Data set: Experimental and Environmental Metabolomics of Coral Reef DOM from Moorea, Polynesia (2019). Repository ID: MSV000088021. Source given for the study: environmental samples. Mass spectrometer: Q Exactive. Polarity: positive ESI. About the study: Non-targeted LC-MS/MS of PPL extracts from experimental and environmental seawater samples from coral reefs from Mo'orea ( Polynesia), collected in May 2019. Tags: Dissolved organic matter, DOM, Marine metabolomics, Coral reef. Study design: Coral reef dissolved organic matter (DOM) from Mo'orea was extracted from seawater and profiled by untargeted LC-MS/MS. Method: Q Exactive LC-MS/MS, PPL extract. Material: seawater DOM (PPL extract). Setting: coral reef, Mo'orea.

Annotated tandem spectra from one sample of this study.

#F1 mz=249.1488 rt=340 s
173.0963 999 C12H13O+ (loss of C3H8O2)
231.1382 845 C15H19O2+ (loss of H2O)
249.1479 554 C15H21O3+ precursor
203.1434 399 C14H19O+ (loss of CH2O2)
189.1276 312 C13H17O+ (loss of C2H4O2)
115.0755 286 C6H11O2+
191.1067 269 C12H15O2+ (loss of C3H6O)
149.0963 260 C10H13O+
131.0856 246 C10H11+
145.1013 235 C11H13+
171.1169 193 C13H15+ (loss of C2H6O3)
213.1278 167 C15H17O+ (loss of 2 H2O)
95.0493 165 C6H7O+
97.0649 164 C6H9O+
161.0963 161 C11H13O+ (loss of C4H8O2)
107.0856 158 C8H11+
99.0442 139 C5H7O2+
121.0649 139 C8H9O+
135.0805 136 C9H11O+
189.0901 134 C12H13O2+ (loss of C3H8O)
119.0856 132 C9H11+
105.0700 131 C8H9+
109.0648 124 C7H9O+
147.1170 119 C11H15+
185.1329 117 C14H17+ (loss of CH2O2 + H2O)
143.0856 117 C11H11+
133.1012 116 C10H13+
147.0806 105 C10H11O+
231.1034 104
157.1013 96 C12H13+ (loss of C3H8O3)
111.0442 92 C6H7O2+
123.0805 90 C8H11O+
133.0651 88 C9H9O+
161.1327 87 C12H17+ (loss of C3H4O3)
203.1060 85 C13H15O2+ (loss of C2H6O)
175.0753 82 C11H11O2+ (loss of C4H10O)
Result: Composition C15H21O3+; not identified further. Likely class: Prenol lipids. (p = 1.00)

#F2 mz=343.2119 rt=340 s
179.1068 999 C11H15O2+
205.1225 807
289.1801 779 C18H25O3+ (loss of 3 H2O)
139.0754 681 C8H11O2+
217.1590 653 C15H21O+
221.1537 648 C14H21O2+
149.0963 600 C10H13O+
307.1908 597 C18H27O4+ (loss of 2 H2O)
251.1280 560
261.1852 531 C17H25O2+ (loss of CH6O4)
245.1538 524 C16H21O2+ (loss of C2H10O4)
195.1381 505 C12H19O2+
233.1174 493
107.0856 484 C8H11+
263.1643 478 C16H23O3+ (loss of C2H8O3)
93.0700 399 C7H9+
159.1171 398 C12H15+
225.1122 382 C12H17O4+
121.1012 373
241.1435 342 C13H21O4+
267.1594 336 C15H23O4+ (loss of C3H8O2)
165.0912 329 C10H13O2+
249.1486 314 C15H21O3+ (loss of C3H10O3)
177.1276 308 C12H17O+
223.1328 287 C13H19O3+
119.0856 286 C9H11+
325.2020 286 C18H29O5+ (loss of H2O)
135.0805 279 C9H11O+
271.1698 273 C18H23O2+ (loss of H8O4)
203.1432 268
243.1747 265 C17H23O+
83.0857 264 C6H11+
235.1695 261 C15H23O2+
187.1118 259 C13H15O+
161.0963 254 C11H13O+
95.0856 246 C7H11+
Result: Formula only (level 4): ion C18H31O6+; adduct uncertain.

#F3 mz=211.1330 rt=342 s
95.0492 999 C6H7O+
99.0441 338 C5H7O2+
153.0911 167 C9H13O2+ (loss of C3H6O)
109.0649 97 C7H9O+
135.0805 87 C9H11O+ (loss of C3H8O2)
169.1224 80 C10H17O2+ (loss of C2H2O)
133.1013 69 C10H13+ (loss of C2H6O3)
151.1119 67 C10H15O+ (loss of C2H4O2)
107.0856 45 C8H11+
93.0700 41 C7H9+
193.1224 38
109.1013 33
175.1119 33
211.1322 31 C12H19O3+ precursor
105.0700 24
149.0599 22
95.0855 21
111.0805 20
123.1168 20
147.1169 19
123.0805 18
81.0701 16
151.0756 16
105.0337 15
91.0543 15
119.0857 13
165.0911 11
121.1012 11
113.0597 10
179.1066 10
165.1275 10
161.0962 10
Result: Composition C12H19O3+; not identified further. (p = 1.00)

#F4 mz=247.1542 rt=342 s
113.0598 999 C6H9O2+
131.0704 719 C6H11O3+
170.1177 215
124.0870 196
189.1124 116 C9H17O4+ (loss of C3H6O)
85.0286 88 C4H5O2+
133.1013 69 C10H13+
179.1068 68 C11H15O2+ (loss of CH8O3)
202.1436 67
171.1019 64 C9H15O3+ (loss of C3H8O2)
229.0976 57
85.0649 51 C5H9O+
229.1232 43
161.0963 40 C11H13O+ (loss of CH10O4)
91.0390 39
187.1115 36
151.1119 34
99.0442 33
152.1161 33
115.0754 32
107.0856 30
153.0912 29
201.1279 28
81.0702 27
189.0915 26
135.0805 25
125.0961 24
157.0864 24
95.0492 24
211.1332 23
101.0600 21
159.1169 20
205.1224 20
109.0648 20
119.0856 19
91.0543 19
Result: Composition C12H23O5+; not identified further. (p = 0.91)

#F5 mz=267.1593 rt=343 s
231.1382 999 C15H19O2+ (loss of 2 H2O)
173.0963 730 C12H13O+ (loss of C3H10O3)
249.1489 699 C15H21O3+ (loss of H2O)
203.1433 588 C14H19O+ (loss of CH2O2 + H2O)
191.1067 374 C12H15O2+ (loss of C3H8O2)
121.1013 373
85.0650 334 C5H9O+
189.1275 329 C13H17O+ (loss of C2H6O3)
107.0856 320 C8H11+
145.1013 320 C11H13+
149.0963 314 C10H13O+
133.1013 253 C10H13+
99.0441 250 C5H7O2+
131.0856 245 C10H11+
267.1611 239 C15H23O4+ precursor
221.1538 217 C14H21O2+ (loss of CH2O2)
113.0598 214 C6H9O2+
105.0699 205 C8H9+
171.1169 200 C13H15+ (loss of C2H8O4)
119.0857 200 C9H11+
213.1275 192 C15H17O+ (loss of 3 H2O)
165.0913 182 C10H13O2+
109.0649 179 C7H9O+
123.0805 177 C8H11O+
207.1382 171 C13H19O2+ (loss of C2H4O2)
161.0962 171 C11H13O+
95.0492 170 C6H7O+
93.0700 168 C7H9+
147.1170 159 C11H15+
137.0962 148 C9H13O+
185.1325 146 C14H17+ (loss of CH6O4)
159.1169 145 C12H15+
133.0649 141 C9H9O+
95.0856 138 C7H11+
175.1482 134 C13H19+ (loss of C2H4O4)
135.0806 133 C9H11O+
Result: Composition C15H23O4+; not identified further. (p = 1.00)

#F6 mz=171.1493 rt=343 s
171.1494 999 C9H19N2O+ precursor
89.0711 777 C3H9N2O+ (loss of C6H10)
111.0806 337 C7H11O+ (loss of C2H8N2)
100.1121 336 C6H14N+ (loss of C3H5NO)
153.0912 312
83.0857 171 C6H11+ (loss of C3H8N2O)
107.0856 149 C8H11+ (loss of CH8N2O)
125.0962 109 C8H13O+ (loss of CH6N2)
142.1466 94
93.0700 93 C7H9+ (loss of C2H10N2O)
109.0649 62
95.0492 61
81.0702 52 C6H9+ (loss of C3H10N2O)
97.0649 47 C6H9O+ (loss of C3H10N2)
79.0545 46 C6H7+ (loss of C3H12N2O)
135.0805 39
99.0442 33
85.0650 32 C5H9O+ (loss of C4H10N2)
130.1228 31 C7H16NO+ (loss of C2H3N)
108.0889 30
111.0442 28
113.1075 28
139.0755 27
126.0995 27
143.0855 26
98.1046 24
125.0602 24
97.1012 24
136.0842 22
83.0493 22
154.0948 22
153.0557 19
113.0597 19
91.0544 18
156.0936 18
154.1227 17
Result: Likely formula C9H18N2O ([M+H]+, ion C9H19N2O+). (p = 0.95)

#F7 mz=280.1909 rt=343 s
85.0650 999 C5H9O+
114.0915 665 C6H12NO+
280.1908 293 C16H26NO3+ precursor
149.0963 235 C10H13O+
121.1013 196
152.1071 151 C9H14NO+
167.1068 148 C10H15O2+
262.1803 127 C16H24NO2+ (loss of H2O)
139.1118 83 C9H15O+
248.1259 81
96.0808 70 C6H10N+
125.0962 58 C8H13O+
107.0856 57 C8H11+
95.0493 47 C6H7O+
263.1048 43
93.0700 43 C7H9+
95.0856 41 C7H11+
109.0649 33
153.0911 32
131.0856 30
123.0805 25
209.1174 23
245.0945 23
79.0544 21
151.0755 21
126.0915 19
101.0598 19
81.0701 18
165.0912 15
135.1167 14
191.1069 14
140.1071 11
105.0699 11
145.1016 10
Result: Composition C16H26NO3+; not identified further. (p = 0.99)

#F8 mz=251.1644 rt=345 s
89.0598 999
156.9955 367
233.1536 289 C15H21O2+ (loss of H2O)
133.0859 261
111.0441 152 C6H7O2+
175.1120 118 C12H15O+ (loss of C3H8O2)
109.0648 114 C7H9O+
233.1178 114
123.0805 112 C8H11O+
215.1432 105 C15H19O+ (loss of 2 H2O)
163.1118 105 C11H15O+ (loss of C4H8O2)
145.1014 104 C11H13+
133.1012 103 C10H13+
145.1223 96 C8H17O2+
205.1222 88 C13H17O2+ (loss of C2H6O)
251.1642 88 C15H23O3+ precursor
101.0961 88 C6H13O+
107.0856 86 C8H11+
109.0285 85 C6H5O2+
173.1326 83 C13H17+ (loss of C2H6O3)
99.0441 83 C5H7O2+
93.0699 82 C7H9+
135.0806 81 C9H11O+
105.0699 81 C8H9+
149.0962 80 C10H13O+
191.1064 78 C12H15O2+ (loss of C3H8O)
191.1433 78 C13H19O+ (loss of C2H4O2)
195.1227 72
161.0960 71 C11H13O+ (loss of C4H10O2)
137.0961 70 C9H13O+
131.0856 69 C10H11+
121.1012 67
159.1171 65 C12H15+ (loss of C3H8O3)
95.0491 65 C6H7O+
119.0857 64 C9H11+
157.1013 62 C12H13+ (loss of C3H10O3)
Result: Likely formula C15H22O3 ([M+H]+, ion C15H23O3+). (p = 0.96)
